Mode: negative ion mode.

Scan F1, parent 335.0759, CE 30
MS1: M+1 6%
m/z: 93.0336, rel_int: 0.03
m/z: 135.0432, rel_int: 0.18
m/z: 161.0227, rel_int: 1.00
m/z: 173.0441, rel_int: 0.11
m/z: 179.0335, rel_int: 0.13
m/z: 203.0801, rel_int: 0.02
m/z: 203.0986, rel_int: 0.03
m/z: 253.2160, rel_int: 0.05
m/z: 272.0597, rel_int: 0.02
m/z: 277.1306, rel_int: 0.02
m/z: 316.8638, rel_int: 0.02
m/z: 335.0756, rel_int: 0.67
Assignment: C16H15O8-; most likely C16H16O8 as [M-H]-. No structure assigned. Likely class: Cinnamic acids and derivatives. Confidence 0.86. It comes off at 1.8 min.
Annotated peaks: 135.0432 = C8H7O2- | 161.0227 = C9H5O3- loss of C7H10O5 | 173.0441 = C7H9O5- loss of C9H6O3 | 179.0335 = C9H7O4- loss of C7H8O4 | 335.0756 = precursor
Candidates for C16H16O8 [M-H]-, with the chance of each: 3-Caffeoylquinic acid lactone, O=C(C=Cc1ccc(O)c(O)c1)OC1CC2(O)CC(OC2=O)C1O (0.10) | 4-Caffeoyl-1,5-quinide, O=C(C=Cc1ccc(O)c(O)c1)OC1C(O)CC2(O)CC1OC2=O (0.09) | 4-o-caffeoylshikimic acid, O=C(C=Cc1ccc(O)c(O)c1)OC1C(O)C=C(C(=O)O)CC1O (0.04) | Dactylifric acid, O=C(C=Cc1ccc(O)c(O)c1)OC1C=C(C(=O)O)CC(O)C1O (0.04) | O=C(C=Cc1ccc(O)c(O)c1)OC1CC2(O)CC(O)C1OC2=O (0.03) | none of these (0.70)

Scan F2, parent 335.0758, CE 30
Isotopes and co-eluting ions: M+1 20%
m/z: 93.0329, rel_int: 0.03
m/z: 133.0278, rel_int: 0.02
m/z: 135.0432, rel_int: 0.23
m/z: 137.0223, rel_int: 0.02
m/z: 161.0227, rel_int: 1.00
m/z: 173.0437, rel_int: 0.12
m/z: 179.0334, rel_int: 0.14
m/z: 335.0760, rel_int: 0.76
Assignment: C16H15O8-; most likely C16H16O8 as [M-H]-. No structure assigned. Likely class: Cinnamic acids and derivatives. Confidence 0.87. It comes off at 1.5 min.
Annotated peaks: 135.0432 = C8H7O2- | 161.0227 = C9H5O3- loss of C7H10O5 | 173.0437 = C7H9O5- loss of C9H6O3 | 179.0334 = C9H7O4- loss of C7H8O4 | 335.0760 = precursor
Candidates for C16H16O8 [M-H]-, with the chance of each: 3-Caffeoylquinic acid lactone, O=C(C=Cc1ccc(O)c(O)c1)OC1CC2(O)CC(OC2=O)C1O (0.10) | 4-Caffeoyl-1,5-quinide, O=C(C=Cc1ccc(O)c(O)c1)OC1C(O)CC2(O)CC1OC2=O (0.09) | 4-o-caffeoylshikimic acid, O=C(C=Cc1ccc(O)c(O)c1)OC1C(O)C=C(C(=O)O)CC1O (0.04) | Dactylifric acid, O=C(C=Cc1ccc(O)c(O)c1)OC1C=C(C(=O)O)CC(O)C1O (0.04) | O=C(C=Cc1ccc(O)c(O)c1)OC1CC2(O)CC(O)C1OC2=O (0.03) | none of these (0.70)

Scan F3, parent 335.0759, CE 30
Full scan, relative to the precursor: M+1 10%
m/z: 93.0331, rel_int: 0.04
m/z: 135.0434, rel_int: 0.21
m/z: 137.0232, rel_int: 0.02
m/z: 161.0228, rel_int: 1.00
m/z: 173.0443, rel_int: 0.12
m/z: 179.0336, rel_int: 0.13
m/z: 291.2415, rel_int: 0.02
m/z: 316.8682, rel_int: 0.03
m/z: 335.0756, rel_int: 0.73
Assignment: C16H15O8-; most likely C16H16O8 as [M-H]-. No structure assigned. Likely class: Cinnamic acids and derivatives. Confidence 0.87. It comes off at 1.9 min.
Annotated peaks: 135.0434 = C8H7O2- | 161.0228 = C9H5O3- loss of C7H10O5 | 173.0443 = C7H9O5- loss of C9H6O3 | 179.0336 = C9H7O4- loss of C7H8O4 | 335.0756 = precursor
Candidates for C16H16O8 [M-H]-, with the chance of each: 3-Caffeoylquinic acid lactone, O=C(C=Cc1ccc(O)c(O)c1)OC1CC2(O)CC(OC2=O)C1O (0.10) | 4-Caffeoyl-1,5-quinide, O=C(C=Cc1ccc(O)c(O)c1)OC1C(O)CC2(O)CC1OC2=O (0.09) | 4-o-caffeoylshikimic acid, O=C(C=Cc1ccc(O)c(O)c1)OC1C(O)C=C(C(=O)O)CC1O (0.04) | Dactylifric acid, O=C(C=Cc1ccc(O)c(O)c1)OC1C=C(C(=O)O)CC(O)C1O (0.04) | O=C(C=Cc1ccc(O)c(O)c1)OC1CC2(O)CC(O)C1OC2=O (0.03) | none of these (0.70)

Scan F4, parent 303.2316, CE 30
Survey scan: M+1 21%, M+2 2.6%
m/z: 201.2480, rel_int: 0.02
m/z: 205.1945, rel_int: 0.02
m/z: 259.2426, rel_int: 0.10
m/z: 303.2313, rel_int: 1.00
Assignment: C20H31O2-; most likely C20H32O2 as [M-H]-. No structure assigned. Confidence 0.91. It comes off at 1.8 min.
Annotated peaks: 205.1945 = C15H25- loss of C5H6O2 | 259.2426 = C19H31- loss of CO2 | 303.2313 = precursor

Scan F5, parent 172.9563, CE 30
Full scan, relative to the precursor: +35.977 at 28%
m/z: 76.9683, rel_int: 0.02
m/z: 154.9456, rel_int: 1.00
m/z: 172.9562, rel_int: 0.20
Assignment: The ion is C7H3Cl2O-. May be an in-source fragment. Confidence 0.97. It comes off at 1.6 min.

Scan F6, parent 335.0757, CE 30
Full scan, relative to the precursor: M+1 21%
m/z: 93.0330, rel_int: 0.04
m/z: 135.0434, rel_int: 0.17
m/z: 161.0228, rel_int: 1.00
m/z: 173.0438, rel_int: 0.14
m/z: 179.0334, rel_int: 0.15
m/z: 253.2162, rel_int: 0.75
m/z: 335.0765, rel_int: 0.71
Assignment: C16H15O8-; most likely C16H16O8 as [M-H]-. No structure assigned. Likely class: Cinnamic acids and derivatives. Confidence 0.99. It comes off at 1.7 min.
Annotated peaks: 135.0434 = C8H7O2- | 161.0228 = C9H5O3- loss of C7H10O5 | 173.0438 = C7H9O5- loss of C9H6O3 | 179.0334 = C9H7O4- loss of C7H8O4 | 335.0765 = precursor
Candidates, with the chance of each: Dattelic acid, O=C(C=Cc1ccc(O)c(O)c1)OC1CC(C(=O)O)=CC(O)C1O as [M-H]- (0.22) | Chlorogenic Acid, O=C(C=Cc1ccc(O)c(O)c1)OC1CC(O)(C(=O)O)CC(O)C1O as [M-H-H2O]- (0.13) | 3-Caffeoylquinic acid lactone, O=C(C=Cc1ccc(O)c(O)c1)OC1CC2(O)CC(OC2=O)C1O as [M-H]- (0.12) | O=C(C=Cc1ccc(O)c(O)c1)OC1CC2(O)CC(O)C1OC2=O as [M-H]- (0.08) | O=C(C=Cc1ccc(O)c(O)c1)OC12CC(O)C(O)C(C1)OC2=O as [M-H]- (0.07) | none of these (0.38)

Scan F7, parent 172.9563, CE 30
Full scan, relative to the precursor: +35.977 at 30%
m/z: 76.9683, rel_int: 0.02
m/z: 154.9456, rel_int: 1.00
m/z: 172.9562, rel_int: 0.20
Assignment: The ion is C7H3Cl2O-. May be an in-source fragment. Confidence 0.92. It comes off at 1.8 min.

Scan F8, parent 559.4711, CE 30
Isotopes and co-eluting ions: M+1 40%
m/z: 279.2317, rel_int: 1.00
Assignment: The ion is C36H63O4-. Confidence 0.96. It comes off at 1.9 min.
Annotated peaks: 279.2317 = C18H31O2-

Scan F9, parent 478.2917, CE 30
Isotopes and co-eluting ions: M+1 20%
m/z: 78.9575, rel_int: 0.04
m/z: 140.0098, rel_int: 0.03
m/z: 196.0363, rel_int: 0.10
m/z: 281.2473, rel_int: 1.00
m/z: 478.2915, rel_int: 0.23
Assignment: Level 3: LPE 18:1 | C23H46NO7P | [M-H]-. It comes off at 1.6 min.
Annotated peaks: 196.0363 = C5H11NO5P- | 281.2473 = C18H33O2- loss of C5H12NO5P | 478.2915 = precursor

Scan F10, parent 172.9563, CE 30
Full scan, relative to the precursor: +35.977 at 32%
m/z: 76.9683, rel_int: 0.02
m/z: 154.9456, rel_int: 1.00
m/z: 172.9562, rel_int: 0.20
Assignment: The ion is C7H3Cl2O-. May be an in-source fragment. Confidence 0.92. It comes off at 1.9 min.

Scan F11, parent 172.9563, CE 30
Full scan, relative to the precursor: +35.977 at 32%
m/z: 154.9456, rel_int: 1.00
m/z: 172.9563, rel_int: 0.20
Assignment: The ion is C7H3Cl2O-. May be an in-source fragment. Confidence 0.92. It comes off at 1.8 min.

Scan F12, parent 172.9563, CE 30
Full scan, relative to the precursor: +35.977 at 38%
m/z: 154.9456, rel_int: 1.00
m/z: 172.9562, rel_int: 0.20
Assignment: The ion is C7H3Cl2O-. May be an in-source fragment. Confidence 0.97. It comes off at 1.7 min.

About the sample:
Sample origin: Homo sapiens
Mass spectrometer: Thermo Q Exactive Plus Orbitrap
Study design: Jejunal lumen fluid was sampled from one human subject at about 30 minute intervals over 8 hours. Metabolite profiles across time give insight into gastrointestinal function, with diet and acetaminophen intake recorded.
Run details: time: time point 13; material: jejunum lumen supernatant; method: CSH, negative mode; factor: Time point 13
Project: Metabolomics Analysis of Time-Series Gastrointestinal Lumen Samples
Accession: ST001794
